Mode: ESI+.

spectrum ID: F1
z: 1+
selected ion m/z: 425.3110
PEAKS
57.0344 | 0.087 [C3H5O+]
57.0707 | 0.058 [C4H9+]
59.0500 | 1.000 [C3H7O+]
71.0863 | 0.097 [C5H11+]
86.0972 | 0.043
89.0602 | 0.044 [C4H9O2+]
101.0601 | 0.149 [C5H9O2+]
117.0913 | 0.215 [C6H13O2+]
365.1944 | 0.068
411.2582 | 0.087
//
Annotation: [M+H]+ of C21H44O8: PPG (7), CC(O)COC(C)COC(C)COC(C)COC(C)COC(C)COC(C)CO, or an isomer much like it. Confidence 0.91. RT = 43.5 min.
Candidates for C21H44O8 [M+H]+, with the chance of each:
- PPG (7), CC(O)COC(C)COC(C)COC(C)COC(C)COC(C)COC(C)CO 0.47
- none of these 0.53

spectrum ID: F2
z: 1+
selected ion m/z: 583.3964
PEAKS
57.0707 | 0.022 [C4H9+]
59.0499 | 0.052 [C3H7O+]
87.0445 | 0.014 [C4H7O2+]
89.0603 | 0.050
90.9769 | 0.021
101.0602 | 0.196 [C5H9O2+]
233.2816 | 0.012
366.9385 | 0.015
386.4312 | 0.014
583.3976 | 1.000 [C34H56NaO6+ (precursor)]
//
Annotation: Likely formula C34H56O6 ([M+Na]+, ion C34H56NaO6+). Likely class: Steroids and steroid derivatives. This ion alone may not settle the call. Confidence 0.92. RT = 43.6 min

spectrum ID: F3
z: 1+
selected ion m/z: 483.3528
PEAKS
57.0343 | 0.072 [C3H5O+]
57.0706 | 0.033
59.0499 | 1.000 [C3H7O+]
71.0862 | 0.030
89.0602 | 0.095 [C4H9O2+]
90.9772 | 0.074
101.0601 | 0.218 [C5H9O2+]
117.0912 | 0.200 [C6H13O2+]
133.0861 | 0.048 [C6H13O3+]
311.2587 | 0.032
//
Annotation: [M+H]+ of C24H50O9: PPG (8), CC(O)COC(C)COC(C)COC(C)COC(C)COC(C)COC(C)COC(C)CO, or an isomer much like it. Likely class: Organooxygen compounds. Confidence 0.94. RT = 43.5 min.
Candidates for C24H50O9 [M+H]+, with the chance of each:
- PPG (8), CC(O)COC(C)COC(C)COC(C)COC(C)COC(C)COC(C)COC(C)CO 0.43
- none of these 0.57

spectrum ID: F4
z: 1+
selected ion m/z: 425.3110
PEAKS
57.0344 | 0.074 [C3H5O+]
57.0707 | 0.053 [C4H9+]
59.0499 | 1.000 [C3H7O+]
71.0862 | 0.095 [C5H11+]
85.1016 | 0.049 [C6H13+]
89.0603 | 0.043 [C4H9O2+]
101.0601 | 0.163 [C5H9O2+]
117.0912 | 0.211 [C6H13O2+]
365.1936 | 0.065
411.2588 | 0.079
//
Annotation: [M+H]+ of C21H44O8: PPG (7), CC(O)COC(C)COC(C)COC(C)COC(C)COC(C)COC(C)CO, or an isomer much like it. Likely class: Organooxygen compounds. Confidence 0.90. RT = 43.6 min.
Candidates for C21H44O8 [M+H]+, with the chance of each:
- PPG (7), CC(O)COC(C)COC(C)COC(C)COC(C)COC(C)COC(C)CO 0.47
- none of these 0.53

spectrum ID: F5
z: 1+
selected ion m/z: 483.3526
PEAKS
57.0343 | 0.080 [C3H5O+]
57.0706 | 0.034
59.0500 | 1.000 [C3H7O+]
71.0862 | 0.042 [C5H11+]
89.0601 | 0.093 [C4H9O2+]
90.9772 | 0.068
101.0601 | 0.213 [C5H9O2+]
117.0912 | 0.205 [C6H13O2+]
133.0862 | 0.046 [C6H13O3+]
311.2592 | 0.038
//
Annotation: [M+H]+ of C24H50O9: PPG (8), CC(O)COC(C)COC(C)COC(C)COC(C)COC(C)COC(C)COC(C)CO, or an isomer much like it. Likely class: Organooxygen compounds. Confidence 0.93. RT = 43.7 min.
Candidates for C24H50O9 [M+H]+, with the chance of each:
- PPG (8), CC(O)COC(C)COC(C)COC(C)COC(C)COC(C)COC(C)COC(C)CO 0.43
- none of these 0.57

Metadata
Sample origin: Bathymodiolus gladius
Acquired on: Q Exactive
Preparation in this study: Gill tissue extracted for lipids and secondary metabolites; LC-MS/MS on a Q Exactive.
Material: gill tissue
Dataset: Bathymodiolus comp
